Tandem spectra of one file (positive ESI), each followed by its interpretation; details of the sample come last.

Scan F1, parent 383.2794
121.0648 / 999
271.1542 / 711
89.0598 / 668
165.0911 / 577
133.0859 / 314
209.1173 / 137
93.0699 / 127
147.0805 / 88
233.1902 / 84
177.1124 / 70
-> The ion is C22H39O5+. Class: Benzene and substituted derivatives. tR 626 s.
Annotated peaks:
- 93.0699: C7H9+
- 121.0648: C8H9O+
- 147.0805: C10H11O+
- 165.0911: C10H13O2+
- 209.1173: C12H17O3+
- 233.1902: C16H25O+
- 271.1542: C14H23O5+

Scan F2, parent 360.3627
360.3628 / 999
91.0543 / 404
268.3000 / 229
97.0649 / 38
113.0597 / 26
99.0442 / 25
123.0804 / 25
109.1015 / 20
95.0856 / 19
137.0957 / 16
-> Cetalkonium, CCCCCCCCCCCCCCCC[N+](C)(C)Cc1ccccc1 or a close isomer (C25H46N, [M]+). tR 690 s.
Annotated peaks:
- 91.0543: C7H7+
- 95.0856: C7H11+
- 109.1015: C8H13+
- 268.3000: C18H38N+ (C7H8 lost)
- 360.3628: C25H46N+ precursor
Structure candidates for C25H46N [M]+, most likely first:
- Cetalkonium, CCCCCCCCCCCCCCCC[N+](C)(C)Cc1ccccc1 92%
- not listed 8%

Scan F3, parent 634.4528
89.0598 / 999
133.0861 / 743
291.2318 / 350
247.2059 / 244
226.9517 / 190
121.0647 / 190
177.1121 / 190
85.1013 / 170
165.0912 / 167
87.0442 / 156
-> The ion is C33H64NO10+. tR 641 s.
Annotated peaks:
- 85.1013: C6H13+
- 87.0442: C4H7O2+
- 89.0598: C4H9O2+
- 121.0647: C8H9O+
- 133.0861: C6H13O3+
- 165.0912: C10H13O2+
- 177.1121: C8H17O4+
- 247.2059: C17H27O+
- 291.2318: C19H31O2+

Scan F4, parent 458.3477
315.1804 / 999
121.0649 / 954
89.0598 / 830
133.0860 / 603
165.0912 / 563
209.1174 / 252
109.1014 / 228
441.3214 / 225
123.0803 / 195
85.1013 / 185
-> The ion is C25H48NO6+. tR 645 s.
Annotated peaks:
- 85.1013: C6H13+
- 109.1014: C8H13+
- 121.0649: C8H9O+
- 165.0912: C10H13O2+
- 209.1174: C12H17O3+
- 315.1804: C16H27O6+
- 441.3214: C25H45O6+ (NH3 lost)

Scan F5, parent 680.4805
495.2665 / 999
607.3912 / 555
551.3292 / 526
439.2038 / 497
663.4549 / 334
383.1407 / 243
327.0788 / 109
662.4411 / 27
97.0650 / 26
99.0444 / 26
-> Tris(2,4-di-tert-butylphenyl)phosphate, CC(C)(C)c1ccc(OP(=O)(Oc2ccc(C(C)(C)C)cc2C(C)(C)C)Oc2ccc(C(C)(C)C)cc2C(C)(C)C)c(C(C)(C)C)c1 or a close isomer (C42H63O4P, [M+NH4]+). tR 655 s.
Annotated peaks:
- 327.0788: C18H16O4P+
- 383.1407: C22H24O4P+
- 439.2038: C26H32O4P+
- 495.2665: C30H40O4P+
- 551.3292: C34H48O4P+
- 607.3912: C38H56O4P+ (C4H11N lost)
- 663.4549: C42H64O4P+ (NH3 lost)
Structure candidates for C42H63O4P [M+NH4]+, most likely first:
- Tris(2,4-di-tert-butylphenyl)phosphate, CC(C)(C)c1ccc(OP(=O)(Oc2ccc(C(C)(C)C)cc2C(C)(C)C)Oc2ccc(C(C)(C)C)cc2C(C)(C)C)c(C(C)(C)C)c1 42%
- not listed 58%

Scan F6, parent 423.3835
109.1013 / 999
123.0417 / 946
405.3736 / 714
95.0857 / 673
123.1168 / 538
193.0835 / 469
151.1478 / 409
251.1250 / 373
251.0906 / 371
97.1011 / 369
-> The ion is C27H51O3+. tR 692 s.
Annotated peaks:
- 95.0857: C7H11+
- 97.1011: C7H13+
- 109.1013: C8H13+
- 123.1168: C9H15+
- 151.1478: C11H19+
- 405.3736: C27H49O2+ (H2O lost)

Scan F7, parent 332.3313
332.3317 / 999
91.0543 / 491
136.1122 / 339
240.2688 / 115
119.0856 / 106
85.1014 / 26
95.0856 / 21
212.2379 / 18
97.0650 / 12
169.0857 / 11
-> The ion is C23H42N+. tR 622 s.
Annotated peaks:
- 85.1014: C6H13+
- 91.0543: C7H7+
- 95.0856: C7H11+
- 119.0856: C9H11+
- 136.1122: C9H14N+
- 240.2688: C16H34N+ (C7H8 lost)
- 332.3317: C23H42N+ precursor

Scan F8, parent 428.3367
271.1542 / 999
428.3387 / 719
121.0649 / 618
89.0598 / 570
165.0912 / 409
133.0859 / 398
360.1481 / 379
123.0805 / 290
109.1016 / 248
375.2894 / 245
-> Ion C24H46NO5+, likely [M+NH4]+ of C24H42O5; structure open. tR 627 s.
Annotated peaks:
- 109.1016: C8H13+
- 121.0649: C8H9O+
- 165.0912: C10H13O2+
- 271.1542: C14H23O5+
- 375.2894: C24H39O3+ (2 H2O + NH3 lost)
- 428.3387: C24H46NO5+ precursor

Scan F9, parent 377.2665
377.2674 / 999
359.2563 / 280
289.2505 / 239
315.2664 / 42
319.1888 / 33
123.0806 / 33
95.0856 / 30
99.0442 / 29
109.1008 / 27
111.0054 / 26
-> Ion C21H38NaO4+, likely [M+Na]+ of C21H38O4; structure open. tR 625 s.
Annotated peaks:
- 95.0856: C7H11+
- 99.0442: C5H7O2+
- 109.1008: C8H13+
- 111.0054: C3H4NaO3+
- 289.2505: C18H34NaO+ (C3H4O3 lost)
- 315.2664: C20H36NaO+ (CH2O3 lost)
- 319.1888: C17H28NaO4+ (C4H10 lost)
- 359.2563: C21H36NaO3+ (H2O lost)
- 377.2674: C21H38NaO4+ precursor
Structure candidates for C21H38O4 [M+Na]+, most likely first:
- Rioprostil, CCCCC(C)(O)CC=CC1C(O)CC(=O)C1CCCCCCCO 12%
- CCCCC(CC)CC(C)=CC1(CC)CC(CC)C(CC(=O)O)OO1 6%
- not listed 82%

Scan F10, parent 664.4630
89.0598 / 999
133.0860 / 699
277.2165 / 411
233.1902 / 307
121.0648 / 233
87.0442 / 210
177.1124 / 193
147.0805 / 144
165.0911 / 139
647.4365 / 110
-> Level 3: related to the [M+NH4]+ ion of Nonoxynol-9, CCCCCCCCCc1ccc(OCCOCCOCCOCCOCCOCCOCCOCCOCCO)cc1, with +CH2O (+30.0106 Da). So [M+NH4]+ of C34H62O11. Treat the relationship as a lead only. tR 621 s.
Annotated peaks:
- 87.0442: C4H7O2+
- 89.0598: C4H9O2+
- 121.0648: C8H9O+
- 133.0860: C6H13O3+
- 147.0805: C10H11O+
- 165.0911: C10H13O2+
- 177.1124: C8H17O4+
- 277.2165: C18H29O2+
- 647.4365: C34H63O11+ (NH3 lost)

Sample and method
Source given for the study: environmental samples
Acquired on: Q Exactive
Material: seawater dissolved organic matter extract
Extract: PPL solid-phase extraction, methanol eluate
Setting: dark incubation experiment
Time: initial
Data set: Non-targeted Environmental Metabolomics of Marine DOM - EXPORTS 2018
